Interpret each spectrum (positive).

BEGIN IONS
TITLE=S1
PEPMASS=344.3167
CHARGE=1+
98.097 115 C6H12N+
116.107 999 C6H14NO+
134.118 89 C6H16NO2+
269.248 277 C17H33O2+ (C3H9NO lost)
283.264 98 C18H35O2+ (C2H7NO lost)
344.318 544 C20H42NO3+ (precursor)
END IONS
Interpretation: C20H42NO3+; most likely C20H41NO3 as [M+H]+. No structure assigned. Likely class: Fatty Acyls. (p = 1.00). Retention 540 s.
Chance of each structure for C20H41NO3 [M+H]+: N,N-bis(2-hydroxypropyl)tetradecanamide, CCCCCCCCCCCCCC(=O)N(CC(C)O)CC(C)O, p=26%; something else, p=74%

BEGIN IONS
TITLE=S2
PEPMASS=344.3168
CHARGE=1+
98.097 260 C6H12N+
116.107 999 C6H14NO+
134.118 110 C6H16NO2+
269.249 227 C17H33O2+ (C3H9NO lost)
326.308 48
344.319 604 C20H42NO3+ (precursor)
END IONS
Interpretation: C20H42NO3+; most likely C20H41NO3 as [M+H]+. No structure assigned. Likely class: Fatty Acyls. (p = 0.99). Retention 551 s.
Chance of each structure for C20H41NO3 [M+H]+: N,N-bis(2-hydroxypropyl)tetradecanamide, CCCCCCCCCCCCCC(=O)N(CC(C)O)CC(C)O, p=26%; something else, p=74%

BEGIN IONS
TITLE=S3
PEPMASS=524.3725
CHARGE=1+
104.107 568 C5H14NO+
184.074 999 C5H15NO4P+
506.362 92 C26H53NO6P+ (H2O lost)
524.373 291 C26H55NO7P+ (precursor)
END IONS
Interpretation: lysophosphatidylcholine; LPC 18:0; C26H54NO7P; [M+H]+. Retention 553 s.

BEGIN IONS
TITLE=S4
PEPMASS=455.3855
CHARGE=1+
115.087 69 C5H11N2O+
128.107 182 C7H14NO+
144.102 185 C7H14NO2+
146.118 53 C7H16NO2+
197.166 537 C11H21N2O+
241.217 696 C15H29O2+
255.208 999 C14H27N2O2+
273.218 196 C14H29N2O3+
328.286 441 C19H38NO3+
437.375 72 C26H49N2O3+ (H2O lost)
455.387 721 C26H51N2O4+ (precursor)
END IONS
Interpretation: Tentative composition C26H51N2O4+. (p = 0.87). Retention 567 s.

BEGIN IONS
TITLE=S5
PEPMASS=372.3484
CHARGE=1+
98.097 213 C6H12N+
116.107 684 C6H14NO+
134.118 999 C6H16NO2+
297.280 128 C19H37O2+ (C3H9NO lost)
354.338 631 C22H44NO2+ (H2O lost)
372.349 366 C22H46NO3+ (precursor)
END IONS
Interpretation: C22H46NO3+; most likely C22H45NO3 as [M+H]+. No structure assigned. Likely class: Fatty Acyls. (p = 0.99). Retention 569 s.
Chance of each structure for C22H45NO3 [M+H]+: N,N-bis(2-hydroxypropyl)hexadecanamide, CCCCCCCCCCCCCCCC(=O)N(CC(C)O)CC(C)O, p=47%; something else, p=53%

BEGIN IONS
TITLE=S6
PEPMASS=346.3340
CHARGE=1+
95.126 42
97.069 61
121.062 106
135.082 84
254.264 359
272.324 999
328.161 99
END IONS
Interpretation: Not annotated. Retention 598 s.

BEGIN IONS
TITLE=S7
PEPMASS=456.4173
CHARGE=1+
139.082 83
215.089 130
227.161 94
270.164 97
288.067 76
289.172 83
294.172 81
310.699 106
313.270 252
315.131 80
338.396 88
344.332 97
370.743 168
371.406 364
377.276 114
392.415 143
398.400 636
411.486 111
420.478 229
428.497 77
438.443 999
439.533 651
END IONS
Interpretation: No annotation. Retention 600 s.

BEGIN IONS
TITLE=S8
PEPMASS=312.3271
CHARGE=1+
90.074 80
99.041 80
137.091 88
138.150 110
167.024 67
183.171 47
210.163 86
219.898 80
226.203 55
256.277 92
276.259 82
293.203 53
294.316 999 C20H40N+ (H2O lost)
END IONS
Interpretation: Composition C20H42NO+; not identified further. (p = 0.90). Retention 613 s.

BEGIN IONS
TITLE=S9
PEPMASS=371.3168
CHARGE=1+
95.086 116 C7H11+
97.065 89 C6H9O+
97.102 80 C7H13+
99.045 59 C5H7O2+
101.060 52 C5H9O2+
107.086 66 C8H11+
109.101 125 C8H13+
121.102 229 C9H13+
123.117 64 C9H15+
129.055 45 C6H9O3+
135.117 178 C10H15+
149.133 117 C11H17+
163.149 55 C12H19+
247.243 381
265.254 208 C18H33O+
309.280 999 C20H37O2+ (C2H6O2 lost)
310.313 56
328.406 42
END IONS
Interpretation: C22H43O4+; most likely C22H42O4 as [M+H]+. No structure assigned. Likely class: Fatty Acyls. (p = 0.98). Retention 646 s.
Chance of each structure for C22H42O4 [M+H]+: 2-(2-hydroxyethoxy)ethyl (Z)-octadec-9-enoate, CCCCCCCCC=CCCCCCCCC(=O)OCCOCCO, p=48%; something else, p=52%

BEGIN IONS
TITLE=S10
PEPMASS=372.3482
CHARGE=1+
98.097 104 C6H12N+
116.107 590 C6H14NO+
134.118 71 C6H16NO2+
297.280 240 C19H37O2+ (C3H9NO lost)
312.327 36 C20H42NO+ (C2H4O2 lost)
324.326 30
354.338 48 C22H44NO2+ (H2O lost)
372.348 999 C22H46NO3+ (precursor)
END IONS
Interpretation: C22H46NO3+; most likely C22H45NO3 as [M+H]+. No structure assigned. Likely class: Fatty Acyls. (p = 0.98). Retention 656 s.
Chance of each structure for C22H45NO3 [M+H]+: N,N-bis(2-hydroxypropyl)hexadecanamide, CCCCCCCCCCCCCCCC(=O)N(CC(C)O)CC(C)O, p=10%; something else, p=90%

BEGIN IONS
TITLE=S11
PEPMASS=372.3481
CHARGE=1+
98.097 145 C6H12N+
116.107 648 C6H14NO+
134.118 53 C6H16NO2+
297.280 143 C19H37O2+ (C3H9NO lost)
311.295 209 C20H39O2+ (C2H7NO lost)
312.327 46 C20H42NO+ (C2H4O2 lost)
324.328 42 C21H42NO+ (CH4O2 lost)
354.338 56 C22H44NO2+ (H2O lost)
372.348 999 C22H46NO3+ (precursor)
END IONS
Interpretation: C22H46NO3+; most likely C22H45NO3 as [M+H]+. No structure assigned. Likely class: Fatty Acyls. (p = 0.98). Retention 666 s.
Chance of each structure for C22H45NO3 [M+H]+: N,N-bis(2-hydroxypropyl)hexadecanamide, CCCCCCCCCCCCCCCC(=O)N(CC(C)O)CC(C)O, p=10%; something else, p=90%

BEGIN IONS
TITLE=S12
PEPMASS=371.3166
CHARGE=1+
95.086 47 C7H11+
95.882 51
97.065 67 C6H9O+
97.101 55 C7H13+
107.086 50 C8H11+
109.103 77 C8H13+
121.101 134 C9H13+
123.117 91 C9H15+
129.055 65 C6H9O3+
135.117 218 C10H15+
142.094 49
147.066 60 C6H11O4+
149.131 56
158.109 48
159.988 50
247.242 375
257.746 64
265.253 246 C18H33O+
309.280 999 C20H37O2+ (C2H6O2 lost)
END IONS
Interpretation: C22H43O4+; most likely C22H42O4 as [M+H]+. No structure assigned. Likely class: Fatty Acyls. (p = 0.97). Retention 667 s.
Chance of each structure for C22H42O4 [M+H]+: 2-(2-hydroxyethoxy)ethyl (Z)-octadec-9-enoate, CCCCCCCCC=CCCCCCCCC(=O)OCCOCCO, p=48%; something else, p=52%

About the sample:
Source: Homo sapiens
Acquired on: LTQ Orbitrap Velos
Strain: HEK293T
Time: 48 h
Material: cells
Treatment: viral protein M plasmid
Title: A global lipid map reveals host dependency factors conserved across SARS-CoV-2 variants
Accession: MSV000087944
